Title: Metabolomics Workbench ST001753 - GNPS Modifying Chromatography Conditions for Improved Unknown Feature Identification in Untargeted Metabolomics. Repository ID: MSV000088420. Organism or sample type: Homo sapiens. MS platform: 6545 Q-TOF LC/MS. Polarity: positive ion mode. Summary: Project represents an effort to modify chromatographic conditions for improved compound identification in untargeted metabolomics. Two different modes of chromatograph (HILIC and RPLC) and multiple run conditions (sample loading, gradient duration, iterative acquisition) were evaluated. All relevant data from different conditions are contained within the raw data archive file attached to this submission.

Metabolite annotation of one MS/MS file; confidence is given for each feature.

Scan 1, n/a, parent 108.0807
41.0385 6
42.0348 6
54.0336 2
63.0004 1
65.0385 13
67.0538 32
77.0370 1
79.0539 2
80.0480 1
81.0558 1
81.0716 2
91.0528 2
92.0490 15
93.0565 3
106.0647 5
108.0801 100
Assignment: Level 2: 2,6-Dimethylpyridine | C7H9N | [M+H]+ | Cc1cccc(C)n1. Belongs to Organoheterocyclic compounds > Pyridines and derivatives.
Fragment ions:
- 108.0801 C7H10N+ (precursor)
- 92.0490 C6H6N+
- 79.0539 C6H7+
- 67.0538 C5H7+
- 65.0385 C5H5+
- 41.0385 C3H5+

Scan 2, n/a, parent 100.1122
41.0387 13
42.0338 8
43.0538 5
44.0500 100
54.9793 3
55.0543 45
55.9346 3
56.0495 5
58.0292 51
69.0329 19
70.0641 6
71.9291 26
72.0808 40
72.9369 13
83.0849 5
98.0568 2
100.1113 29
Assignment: C6H14N+; most likely C6H13N as [M+H]+. No structure assigned.
Fragment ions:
- 100.1113 C6H14N+ (precursor)
- 83.0849 C6H11+
- 72.0808 C4H10N+
- 70.0641 C4H8N+
- 56.0495 C3H6N+
- 55.0543 C4H7+
- 44.0500 C2H6N+
- 43.0538 C3H7+
- 42.0338 C2H4N+
- 41.0387 C3H5+
Structure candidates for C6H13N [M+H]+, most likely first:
- CC1CCCCN1: 0.13
- Cyclohexylamine, NC1CCCCC1: 0.06
- 2,5-dimethylpyrrolidine, CC1CCC(C)N1: 0.03
- not listed: 0.78

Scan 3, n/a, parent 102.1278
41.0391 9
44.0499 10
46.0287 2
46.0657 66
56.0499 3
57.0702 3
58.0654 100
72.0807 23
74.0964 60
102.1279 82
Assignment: Ion formula C6H16N+; adduct and structure open.
Fragment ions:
- 102.1279 C6H16N+ (precursor)
- 74.0964 C4H12N+
- 72.0807 C4H10N+
- 58.0654 C3H8N+
- 46.0657 C2H8N+
- 44.0499 C2H6N+
- 41.0391 C3H5+

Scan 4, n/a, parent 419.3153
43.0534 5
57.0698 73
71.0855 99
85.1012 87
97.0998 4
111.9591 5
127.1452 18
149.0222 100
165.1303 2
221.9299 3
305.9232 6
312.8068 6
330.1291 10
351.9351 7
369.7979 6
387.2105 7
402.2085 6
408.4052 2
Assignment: Putatively Bis(3,5,5-trimethylhexyl) phthalate (C26H42O4, [M+H]+): c1ccc(C(=O)OCCC(C)CC(C)(C)C)c(C(=O)OCCC(C)CC(C)(C)C)c1 Ambiguous: Maxacalcitol (C=C1C(=CC=C2CCCC3(C)C2CCC3C(C)OCCC(C)(C)O)CC(O)CC1O) fits too.
Fragment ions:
- 149.0222 C8H5O3+
- 85.1012 C6H13+
- 71.0855 C5H11+
- 57.0698 C4H9+
- 43.0534 C3H7+

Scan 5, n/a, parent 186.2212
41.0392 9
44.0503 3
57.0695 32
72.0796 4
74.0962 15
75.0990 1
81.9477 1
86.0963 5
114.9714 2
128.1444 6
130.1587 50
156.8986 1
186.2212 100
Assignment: Ion formula C12H28N+; adduct and structure open. Class: Organonitrogen compounds.
Fragment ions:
- 186.2212 C12H28N+ (precursor)
- 130.1587 C8H20N+
- 86.0963 C5H12N+
- 74.0962 C4H12N+
- 57.0695 C4H9+
- 44.0503 C2H6N+
- 41.0392 C3H5+

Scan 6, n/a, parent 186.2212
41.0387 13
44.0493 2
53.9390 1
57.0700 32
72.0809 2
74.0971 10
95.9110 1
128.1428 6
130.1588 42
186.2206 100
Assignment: Ion formula C12H28N+; adduct and structure open. Class: Organonitrogen compounds.
Fragment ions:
- 186.2206 C12H28N+ (precursor)
- 130.1588 C8H20N+
- 128.1428 C8H18N+
- 74.0971 C4H12N+
- 72.0809 C4H10N+
- 57.0700 C4H9+
- 44.0493 C2H6N+
- 41.0387 C3H5+

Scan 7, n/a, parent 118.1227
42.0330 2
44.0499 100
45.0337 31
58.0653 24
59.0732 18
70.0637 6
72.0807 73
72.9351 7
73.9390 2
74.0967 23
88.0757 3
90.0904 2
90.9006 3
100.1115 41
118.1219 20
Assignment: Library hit: N,N-Diethylethanolamine; C6H15NO; [M+H]+; OCCN(CC)CC. Isomers are not excluded.
Fragment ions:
- 118.1219 C6H16NO+ (precursor)
- 100.1115 C6H14N+
- 74.0967 C4H12N+
- 72.0807 C4H10N+
- 58.0653 C3H8N+
- 45.0337 C2H5O+
- 44.0499 C2H6N+

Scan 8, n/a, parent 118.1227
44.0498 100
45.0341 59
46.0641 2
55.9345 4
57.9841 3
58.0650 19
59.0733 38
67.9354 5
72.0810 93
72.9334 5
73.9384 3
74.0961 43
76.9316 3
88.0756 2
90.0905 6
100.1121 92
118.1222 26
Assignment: Putatively N,N-Diethylethanolamine (C6H15NO, [M+H]+): CCN(CC)CCO Stereochemistry is not determined.
Fragment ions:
- 118.1222 C6H16NO+ (precursor)
- 100.1121 C6H14N+
- 74.0961 C4H12N+
- 72.0810 C4H10N+
- 58.0650 C3H8N+
- 46.0641 C2H8N+
- 45.0341 C2H5O+
- 44.0498 C2H6N+

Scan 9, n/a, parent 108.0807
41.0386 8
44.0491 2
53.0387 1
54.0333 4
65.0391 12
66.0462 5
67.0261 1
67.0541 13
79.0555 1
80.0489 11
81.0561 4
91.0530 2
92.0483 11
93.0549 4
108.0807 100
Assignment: C7H9N, [M+H]+: 2,6-Dimethylpyridine or an isomer (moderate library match). Cc1cccc(C)n1.
Fragment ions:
- 108.0807 C7H10N+ (precursor)
- 92.0483 C6H6N+
- 80.0489 C5H6N+
- 67.0541 C5H7+
- 65.0391 C5H5+
- 41.0386 C3H5+

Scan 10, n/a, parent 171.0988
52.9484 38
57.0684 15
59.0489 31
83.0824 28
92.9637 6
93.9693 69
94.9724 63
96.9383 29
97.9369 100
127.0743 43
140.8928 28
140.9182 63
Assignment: Unknown.

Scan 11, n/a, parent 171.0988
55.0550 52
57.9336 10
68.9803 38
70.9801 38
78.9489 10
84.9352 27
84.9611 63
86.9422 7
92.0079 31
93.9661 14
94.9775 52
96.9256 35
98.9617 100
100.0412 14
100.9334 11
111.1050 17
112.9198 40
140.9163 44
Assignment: No confident match or formula.

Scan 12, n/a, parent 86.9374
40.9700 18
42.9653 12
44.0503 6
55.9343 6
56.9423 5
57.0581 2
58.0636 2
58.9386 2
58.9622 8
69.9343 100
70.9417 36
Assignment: Unknown.

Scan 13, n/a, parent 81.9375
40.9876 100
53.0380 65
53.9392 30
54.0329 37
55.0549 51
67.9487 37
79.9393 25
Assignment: No confident match or formula.

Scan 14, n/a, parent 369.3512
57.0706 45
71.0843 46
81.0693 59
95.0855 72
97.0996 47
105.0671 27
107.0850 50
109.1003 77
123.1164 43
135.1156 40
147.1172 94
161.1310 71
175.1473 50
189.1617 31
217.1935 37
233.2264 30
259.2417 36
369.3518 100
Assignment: Ion formula C27H45+; adduct and structure open.
Fragment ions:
- 369.3518 C27H45+ (precursor)
- 259.2417 C19H31+
- 233.2264 C17H29+
- 175.1473 C13H19+
- 147.1172 C11H15+
- 135.1156 C10H15+
- 123.1164 C9H15+
- 109.1003 C8H13+
- 107.0850 C8H11+
- 95.0855 C7H11+
- 81.0693 C6H9+
- 57.0706 C4H9+
Structure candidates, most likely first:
- Cholesterol, CC(C)CCCC(C)C1CCC2C3CC=C4CC(O)CCC4(C)C3CCC12C as [M+H-H2O]+: 0.12
- Cholesta-3,5-diene, CC(C)CCCC(C)C1CCC2C3CC=C4C=CCCC4(C)C3CCC12C as [M+H]+: 0.05
- 5alpha-cholest-7-en-3beta-ol, CC(C)CCCC(C)C1CCC2C3=CCC4CC(O)CCC4(C)C3CCC21C as [M+H-H2O]+: 0.04
- CC(C)CCCC(C)C1CCC2C3C(CCC12C)C1(C)CCC(O)CC12CC32 as [M+H-H2O]+: 0.03
- not listed: 0.76

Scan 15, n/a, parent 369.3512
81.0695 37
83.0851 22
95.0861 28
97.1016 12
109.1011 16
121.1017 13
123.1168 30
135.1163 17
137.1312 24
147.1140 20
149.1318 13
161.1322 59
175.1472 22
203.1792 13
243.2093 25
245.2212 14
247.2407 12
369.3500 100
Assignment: Ion formula C27H45+; adduct and structure open. Class: Steroids and steroid derivatives.
Fragment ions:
- 369.3500 C27H45+ (precursor)
- 247.2407 C18H31+
- 243.2093 C18H27+
- 203.1792 C15H23+
- 175.1472 C13H19+
- 161.1322 C12H17+
- 149.1318 C11H17+
- 137.1312 C10H17+
- 135.1163 C10H15+
- 123.1168 C9H15+
- 121.1017 C9H13+
- 109.1011 C8H13+
- 97.1016 C7H13+
- 95.0861 C7H11+
- 83.0851 C6H11+
- 81.0695 C6H9+

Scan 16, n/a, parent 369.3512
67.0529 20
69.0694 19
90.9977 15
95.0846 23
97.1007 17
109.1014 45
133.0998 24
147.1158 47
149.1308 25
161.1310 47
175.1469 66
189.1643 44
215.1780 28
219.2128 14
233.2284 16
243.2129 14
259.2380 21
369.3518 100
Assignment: Ion formula C27H45+; adduct and structure open. Class: Steroids and steroid derivatives.
Fragment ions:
- 369.3518 C27H45+ (precursor)
- 215.1780 C16H23+
- 189.1643 C14H21+
- 175.1469 C13H19+
- 147.1158 C11H15+
- 109.1014 C8H13+
- 97.1007 C7H13+
- 95.0846 C7H11+
- 69.0694 C5H9+
Structure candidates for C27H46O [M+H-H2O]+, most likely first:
- Cholesterol, CC(C)CCCC(C)C1CCC2C3CC=C4CC(O)CCC4(C)C3CCC12C: 0.11
- not listed: 0.89

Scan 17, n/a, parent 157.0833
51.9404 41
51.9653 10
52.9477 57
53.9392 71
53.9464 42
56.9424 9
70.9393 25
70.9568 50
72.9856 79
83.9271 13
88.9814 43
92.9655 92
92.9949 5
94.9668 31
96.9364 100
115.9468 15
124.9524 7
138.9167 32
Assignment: Unknown.

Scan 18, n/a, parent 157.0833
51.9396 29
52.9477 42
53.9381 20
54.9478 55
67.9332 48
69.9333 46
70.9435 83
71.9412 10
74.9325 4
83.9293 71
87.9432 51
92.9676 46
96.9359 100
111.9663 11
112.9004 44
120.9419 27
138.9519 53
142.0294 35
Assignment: Unknown.

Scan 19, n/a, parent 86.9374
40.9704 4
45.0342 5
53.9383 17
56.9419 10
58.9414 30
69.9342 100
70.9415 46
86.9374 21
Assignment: Not annotated.

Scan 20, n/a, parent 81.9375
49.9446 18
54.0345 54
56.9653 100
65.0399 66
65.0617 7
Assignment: Unassigned.

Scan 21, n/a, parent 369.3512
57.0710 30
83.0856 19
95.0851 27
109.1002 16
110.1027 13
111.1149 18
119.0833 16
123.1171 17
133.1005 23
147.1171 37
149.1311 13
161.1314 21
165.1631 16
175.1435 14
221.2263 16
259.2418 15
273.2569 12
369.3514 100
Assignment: Ion formula C27H45+; adduct and structure open. Class: Steroids and steroid derivatives.
Fragment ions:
- 369.3514 C27H45+ (precursor)
- 273.2569 C20H33+
- 259.2418 C19H31+
- 221.2263 C16H29+
- 165.1631 C12H21+
- 161.1314 C12H17+
- 147.1171 C11H15+
- 133.1005 C10H13+
- 123.1171 C9H15+
- 109.1002 C8H13+
- 95.0851 C7H11+
- 83.0856 C6H11+

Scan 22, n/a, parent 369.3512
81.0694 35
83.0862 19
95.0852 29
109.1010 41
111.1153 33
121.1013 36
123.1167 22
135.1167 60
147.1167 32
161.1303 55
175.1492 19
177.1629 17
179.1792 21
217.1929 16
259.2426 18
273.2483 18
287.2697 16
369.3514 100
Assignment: Ion formula C27H45+; adduct and structure open.
Fragment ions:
- 369.3514 C27H45+ (precursor)
- 179.1792 C13H23+
- 177.1629 C13H21+
- 147.1167 C11H15+
- 135.1167 C10H15+
- 123.1167 C9H15+
- 121.1013 C9H13+
- 109.1010 C8H13+
- 95.0852 C7H11+
- 83.0862 C6H11+
- 81.0694 C6H9+

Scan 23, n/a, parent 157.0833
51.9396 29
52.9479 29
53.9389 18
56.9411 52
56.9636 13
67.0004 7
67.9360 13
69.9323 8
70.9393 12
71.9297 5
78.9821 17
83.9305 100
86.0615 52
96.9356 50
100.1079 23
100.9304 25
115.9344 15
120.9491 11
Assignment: Unknown.

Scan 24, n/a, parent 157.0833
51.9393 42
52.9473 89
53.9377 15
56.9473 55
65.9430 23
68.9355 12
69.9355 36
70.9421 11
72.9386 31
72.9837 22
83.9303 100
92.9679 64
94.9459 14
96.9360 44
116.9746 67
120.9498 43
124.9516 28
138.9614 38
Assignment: Unassigned.

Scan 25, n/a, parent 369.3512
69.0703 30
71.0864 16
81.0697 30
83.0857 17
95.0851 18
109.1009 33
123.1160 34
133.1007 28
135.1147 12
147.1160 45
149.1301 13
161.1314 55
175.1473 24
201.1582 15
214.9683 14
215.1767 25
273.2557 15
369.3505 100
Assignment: Ion formula C27H45+; adduct and structure open.
Fragment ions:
- 369.3505 C27H45+ (precursor)
- 175.1473 C13H19+
- 161.1314 C12H17+
- 147.1160 C11H15+
- 133.1007 C10H13+
- 123.1160 C9H15+
- 109.1009 C8H13+
- 95.0851 C7H11+
- 83.0857 C6H11+
- 81.0697 C6H9+
- 69.0703 C5H9+

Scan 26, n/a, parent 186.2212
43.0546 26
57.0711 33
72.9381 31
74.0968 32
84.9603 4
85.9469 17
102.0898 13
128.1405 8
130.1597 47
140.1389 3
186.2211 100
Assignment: Ion formula C12H28N+; adduct and structure open. Class: Organonitrogen compounds.
Fragment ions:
- 186.2211 C12H28N+ (precursor)
- 130.1597 C8H20N+
- 74.0968 C4H12N+
- 43.0546 C3H7+

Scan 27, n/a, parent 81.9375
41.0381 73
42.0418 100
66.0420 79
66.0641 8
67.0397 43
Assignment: No confident match or formula.

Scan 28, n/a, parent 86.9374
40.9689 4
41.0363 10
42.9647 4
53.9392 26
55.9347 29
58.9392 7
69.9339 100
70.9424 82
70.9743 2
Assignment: Unknown.

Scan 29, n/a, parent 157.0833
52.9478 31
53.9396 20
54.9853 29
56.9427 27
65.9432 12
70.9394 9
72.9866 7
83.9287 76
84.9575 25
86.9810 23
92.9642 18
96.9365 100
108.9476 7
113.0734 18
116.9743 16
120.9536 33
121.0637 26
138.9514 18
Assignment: No confident match or formula.
